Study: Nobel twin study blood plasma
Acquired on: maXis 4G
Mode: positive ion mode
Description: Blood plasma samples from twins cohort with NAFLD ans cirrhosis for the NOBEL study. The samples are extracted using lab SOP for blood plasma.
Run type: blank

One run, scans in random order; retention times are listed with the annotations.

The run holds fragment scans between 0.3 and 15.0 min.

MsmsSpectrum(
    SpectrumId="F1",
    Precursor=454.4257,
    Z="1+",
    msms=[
    (436.4137, 100, "C28H54NO2+ (loss of H2O)"),
    (270.3159, 42, "C18H40N+"),
    (184.1327, 32, "C10H18NO2+"),
    (454.4275, 25, "C28H56NO3+ (precursor)"),
    (138.1273, 25, "C9H16N+"),
    (437.4279, 15),
    (436.2899, 12),
    (271.3192, 12),
    (167.1234, 10),
    (139.1338, 9),
    (166.1244, 9),
    (438.4184, 8),
    (452.4078, 8),
    (325.2117, 7),
    (452.3028, 7),
    (408.4209, 7, "C27H54NO+ (loss of CH2O2)"),
    (442.7924, 7),
    (268.2973, 6),
    (436.3481, 6),
    (85.1014, 6, "C6H13+"),
    (133.1025, 6),
    (199.1526, 6),
    (391.3071, 6),
    (220.1988, 5),
    (184.9939, 5),
    (189.0060, 5),
    (392.3904, 5, "C26H50NO+ (loss of C2H6O2)"),
    (403.3177, 5),
    (119.0820, 5),
    (121.1053, 5),
    (125.0060, 5),
    (221.1198, 5),
    (200.9099, 5),
    (302.8345, 4),
    (162.0342, 4),
    (166.0741, 4)
]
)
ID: Ion formula C28H56NO3+; adduct and structure open. Confidence 0.99. tR 11.8 min.

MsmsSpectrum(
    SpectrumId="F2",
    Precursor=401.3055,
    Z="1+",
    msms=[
    (401.3044, 100, "C26H41O3+ (precursor)"),
    (345.2434, 97, "C22H33O3+ (loss of C4H8)"),
    (259.1697, 29, "C17H23O2+"),
    (346.2476, 25),
    (243.1741, 21, "C17H23O+"),
    (399.3247, 14),
    (289.1810, 14, "C18H25O3+"),
    (187.1094, 8),
    (172.0831, 7),
    (184.0723, 7),
    (271.1709, 7),
    (109.1009, 7, "C8H13+"),
    (347.2530, 6),
    (399.2713, 5),
    (185.1397, 5),
    (240.1874, 5),
    (302.2198, 5),
    (273.1782, 5),
    (147.1201, 5),
    (334.8303, 5),
    (317.2415, 4),
    (95.0834, 4),
    (223.0663, 4),
    (260.1739, 4),
    (382.3111, 4),
    (267.1262, 4),
    (392.3829, 4),
    (99.0414, 4),
    (117.0695, 4, "C9H9+"),
    (212.8915, 4),
    (389.2130, 4),
    (233.1333, 4),
    (244.9967, 4),
    (333.1079, 4),
    (125.0202, 4),
    (104.1087, 4)
]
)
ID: Ion formula C26H41O3+; adduct and structure open. Confidence 0.92. tR 11.0 min.

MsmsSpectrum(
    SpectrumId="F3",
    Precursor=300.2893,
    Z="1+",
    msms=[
    (282.2794, 100, "C18H36NO+ (loss of H2O)"),
    (300.2880, 81, "C18H38NO2+ (precursor)"),
    (283.2804, 18),
    (100.0748, 9, "C5H10NO+"),
    (95.0872, 9),
    (208.0459, 9),
    (158.1873, 8),
    (157.1022, 8),
    (158.9298, 8),
    (177.0173, 7),
    (133.1119, 7),
    (161.0598, 7),
    (269.0002, 7),
    (277.0542, 7),
    (221.0811, 7),
    (227.2125, 7),
    (273.9176, 7),
    (203.1856, 6),
    (87.0551, 6),
    (265.1701, 6),
    (268.2417, 6),
    (283.9737, 6),
    (81.0706, 6, "C6H9+"),
    (118.0859, 6, "C5H12NO2+"),
    (160.9233, 6),
    (171.0091, 6),
    (221.2235, 6),
    (137.1350, 6),
    (190.9529, 5),
    (226.9458, 5),
    (228.8996, 5),
    (133.0884, 5),
    (216.0388, 5),
    (259.0442, 5),
    (172.9882, 5),
    (191.9550, 5)
]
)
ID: Ion formula C18H38NO2+; adduct and structure open. Confidence 0.99. tR 7.2 min.

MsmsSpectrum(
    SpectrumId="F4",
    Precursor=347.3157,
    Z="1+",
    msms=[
    (151.0959, 100, "C6H15O4+"),
    (89.0601, 48),
    (121.0326, 18),
    (345.2860, 17),
    (345.1536, 17),
    (111.1149, 16),
    (123.0275, 14),
    (285.2930, 12),
    (134.9227, 11),
    (250.0955, 11),
    (97.1006, 10, "C7H13+"),
    (197.2109, 8),
    (317.7120, 8),
    (117.0342, 8),
    (225.2644, 8),
    (114.1337, 8),
    (141.1627, 7),
    (303.9911, 7),
    (305.9380, 7),
    (327.2806, 7),
    (78.0062, 7),
    (147.0808, 6),
    (307.2290, 6),
    (80.9487, 6),
    (181.0890, 6),
    (246.0189, 6),
    (202.7730, 5),
    (211.2085, 5),
    (131.0500, 5),
    (151.1752, 5),
    (121.1053, 4),
    (306.0200, 3),
    (187.1120, 2)
]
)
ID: Ion C20H43O4+, likely [M+H]+ of C20H42O4; structure open. Class: Organooxygen compounds. Confidence 0.94. tR 10.2 min.
Chance of each structure for C20H42O4 [M+H]+: 2-[2-(2-tetradecoxyethoxy)ethoxy]ethanol, CCCCCCCCCCCCCCOCCOCCOCCO, p=45% | 2-[2-(2-tetradecan-7-yloxyethoxy)ethoxy]ethanol, CCCCCCCC(CCCCCC)OCCOCCOCCO, p=5% | 2-[2-(2-tetradecan-5-yloxyethoxy)ethoxy]ethanol, CCCCCCCCCC(CCCC)OCCOCCOCCO, p=4% | 2-[2-(2-tetradecan-4-yloxyethoxy)ethoxy]ethanol, CCCCCCCCCCC(CCC)OCCOCCOCCO, p=3% | not listed, p=43%

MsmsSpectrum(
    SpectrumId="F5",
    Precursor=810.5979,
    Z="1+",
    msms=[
    (184.0740, 100),
    (810.5906, 20, "C44H86NNaO8P+ (precursor)"),
    (146.9821, 13, "C2H5NaO4P+"),
    (86.0956, 8, "C5H12N+"),
    (605.5514, 6, "C39H73O4+"),
    (299.0687, 3),
    (371.1686, 3),
    (185.0760, 3),
    (359.0267, 2),
    (606.5581, 2),
    (751.5247, 2),
    (383.1988, 2),
    (807.6309, 2),
    (284.7898, 2),
    (327.1077, 2),
    (507.2993, 2),
    (125.1297, 2),
    (493.3500, 1),
    (707.2688, 1),
    (808.4843, 1),
    (384.9454, 1),
    (772.0331, 1),
    (121.0559, 1),
    (642.3057, 1),
    (344.9974, 1),
    (158.8526, 1),
    (214.9825, 1),
    (667.3232, 1),
    (93.0321, 1),
    (125.0584, 1),
    (195.0975, 1),
    (239.0889, 1),
    (251.0987, 1),
    (358.0525, 1),
    (447.0983, 1),
    (142.9466, 1)
]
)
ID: Ion formula C44H86NNaO8P+; adduct and structure open. Class: Glycerophospholipids. This ion alone may not settle the call. Confidence 0.97. tR 14.1 min.

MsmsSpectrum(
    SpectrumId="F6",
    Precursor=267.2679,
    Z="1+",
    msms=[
    (109.1009, 100, "C8H13+"),
    (95.0847, 72, "C7H11+"),
    (267.2686, 68, "C18H35O+ (precursor)"),
    (249.2584, 61, "C18H33+ (loss of H2O)"),
    (97.1013, 55, "C7H13+"),
    (83.0863, 52, "C6H11+"),
    (81.0703, 50, "C6H9+"),
    (111.1172, 36, "C8H15+"),
    (123.1166, 22, "C9H15+"),
    (250.2634, 18),
    (137.1326, 16, "C10H17+"),
    (179.1796, 14, "C13H23+ (loss of C5H12O)"),
    (151.1484, 13, "C11H19+"),
    (110.1089, 11),
    (124.1223, 10),
    (233.1631, 10),
    (85.0634, 9),
    (125.1327, 9, "C9H17+"),
    (167.1864, 9),
    (169.1643, 8),
    (210.2273, 7),
    (182.0988, 7),
    (85.1018, 7, "C6H13+"),
    (93.8892, 7),
    (135.1174, 7, "C10H15+"),
    (138.1345, 6),
    (113.0962, 6, "C7H13O+"),
    (127.0755, 6),
    (141.1267, 6, "C9H17O+"),
    (203.1330, 6),
    (238.9158, 6),
    (208.2099, 6),
    (152.1452, 6),
    (222.1385, 6),
    (96.0843, 5),
    (136.9169, 5)
]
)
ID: Ion formula C18H35O+; adduct and structure open. Confidence 1.00. tR 9.5 min.

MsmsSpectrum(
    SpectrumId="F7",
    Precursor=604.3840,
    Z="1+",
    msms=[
    (177.1280, 100, "C12H17O+"),
    (263.1660, 82, "C19H21N+•"),
    (207.1015, 48, "C12H15O3+"),
    (604.3840, 39, "C34H54NO8+ (precursor)"),
    (163.0755, 35, "C10H11O2+"),
    (87.0430, 17),
    (161.0975, 13),
    (121.0642, 13, "C8H9O+"),
    (178.1308, 11),
    (531.2989, 8),
    (475.2358, 7),
    (313.1669, 7),
    (264.1730, 7),
    (219.1390, 6, "C14H19O2+"),
    (475.2747, 6),
    (208.1065, 6),
    (385.2244, 6),
    (217.1260, 6),
    (179.0703, 5, "C10H11O3+"),
    (189.0939, 4),
    (568.5065, 4),
    (419.8205, 4),
    (584.9345, 4),
    (547.2778, 4),
    (89.0616, 4),
    (129.0553, 4),
    (424.7922, 3),
    (117.0710, 3),
    (473.2323, 3),
    (146.0911, 3),
    (309.1648, 3),
    (439.1296, 3),
    (89.0000, 3),
    (263.1020, 3),
    (443.0909, 3),
    (601.4093, 3)
]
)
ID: Ion formula C34H54NO8+; adduct and structure open. Class: Benzene and substituted derivatives. Confidence 0.98. tR 9.3 min.

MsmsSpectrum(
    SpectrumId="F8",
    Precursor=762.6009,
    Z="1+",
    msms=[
    (184.0739, 100, "C5H15NO4P+"),
    (762.6040, 15, "C42H85NO8P+ (precursor)"),
    (760.5817, 12),
    (185.0741, 9),
    (125.0002, 6, "C2H6O4P+"),
    (759.5824, 4),
    (759.6296, 3),
    (86.0962, 3),
    (758.5660, 2),
    (760.6821, 1),
    (166.0621, 1)
]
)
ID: phosphatidylcholine; PC 34:0; C42H84NO8P; [M+H]+. tR 12.1 min.

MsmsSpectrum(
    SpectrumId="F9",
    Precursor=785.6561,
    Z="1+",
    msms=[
    (184.0736, 100, "C5H15NO4P+"),
    (185.0741, 20),
    (147.0769, 11, "C5H11N2O3+"),
    (705.0964, 10),
    (124.9971, 9),
    (143.0883, 9),
    (185.1281, 7, "C9H17N2O2+"),
    (166.9117, 7),
    (176.0247, 7),
    (497.0406, 7),
    (262.7853, 7),
    (561.9902, 7),
    (357.2552, 7),
    (227.0947, 7),
    (271.8928, 7),
    (287.1307, 7),
    (590.5778, 7),
    (607.1836, 7),
    (178.1243, 6),
    (465.2578, 6),
    (745.9637, 6),
    (109.1048, 6),
    (175.0997, 6),
    (245.1160, 6),
    (491.3780, 6),
    (499.1295, 6),
    (175.1310, 6),
    (379.2785, 6),
    (489.2568, 6),
    (239.0448, 6),
    (202.0235, 6),
    (272.0569, 5),
    (277.1372, 5),
    (471.1471, 5),
    (605.3292, 5),
    (211.0905, 5)
]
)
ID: SM 40:2;O2, C45H89N2O6P, [M+H]+; sphingomyelin by its class-specific fragments. tR 8.1 min.

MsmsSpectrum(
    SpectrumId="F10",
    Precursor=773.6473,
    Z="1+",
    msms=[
    (184.0739, 100, "C5H15NO4P+"),
    (773.6506, 11, "C44H90N2O6P+ (precursor)"),
    (125.0004, 5, "C2H6O4P+"),
    (185.0782, 4),
    (186.0793, 3),
    (693.9890, 2),
    (86.0979, 2),
    (770.1352, 2),
    (630.6067, 1),
    (736.0336, 1),
    (771.6191, 1),
    (771.1393, 1),
    (166.0651, 1)
]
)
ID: [M+H]+ of SM 39:1;O2, C44H89N2O6P. Confidence 0.96. tR 12.6 min.

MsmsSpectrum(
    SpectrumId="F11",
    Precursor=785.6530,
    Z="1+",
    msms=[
    (184.0728, 100, "C5H15NO4P+"),
    (785.6556, 16, "C45H90N2O6P+ (precursor)"),
    (185.0774, 4),
    (124.9996, 3),
    (86.0952, 1)
]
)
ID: [M+H]+ of SM 40:2;O2, C45H89N2O6P. Confidence 0.96. tR 10.4 min.

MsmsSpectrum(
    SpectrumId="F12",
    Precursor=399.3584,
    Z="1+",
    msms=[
    (296.2958, 100, "C19H38NO+"),
    (297.2984, 33),
    (399.3616, 12, "C23H47N2O3+ (precursor)"),
    (397.3265, 11),
    (379.3119, 7),
    (379.2298, 7),
    (98.9859, 6),
    (299.1609, 6),
    (278.2000, 5),
    (316.9558, 5),
    (368.0113, 5),
    (156.9855, 4),
    (296.1872, 4),
    (271.1136, 4),
    (127.0604, 4),
    (109.1007, 4, "C8H13+"),
    (375.1341, 4),
    (145.1212, 4),
    (143.0127, 4),
    (367.0026, 4),
    (134.1054, 4),
    (350.8960, 4),
    (242.1003, 3),
    (336.7803, 3),
    (293.2426, 3),
    (270.9635, 3),
    (319.2932, 3),
    (360.1627, 3),
    (154.0543, 3),
    (315.2096, 3),
    (123.0835, 3),
    (259.0570, 3),
    (303.1557, 3),
    (377.9973, 3),
    (137.1339, 3),
    (143.9958, 3)
]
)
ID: Ion C23H47N2O3+, likely [M+H]+ of C23H46N2O3; structure open. Confidence 0.97. tR 7.8 min.
Chance of each structure for C23H46N2O3 [M+H]+: pendecamaine, CCCCCCCCCCCCCCCC(=O)NCCC[N+](C)(C)CC(=O)[O-], p=50% | not listed, p=50%
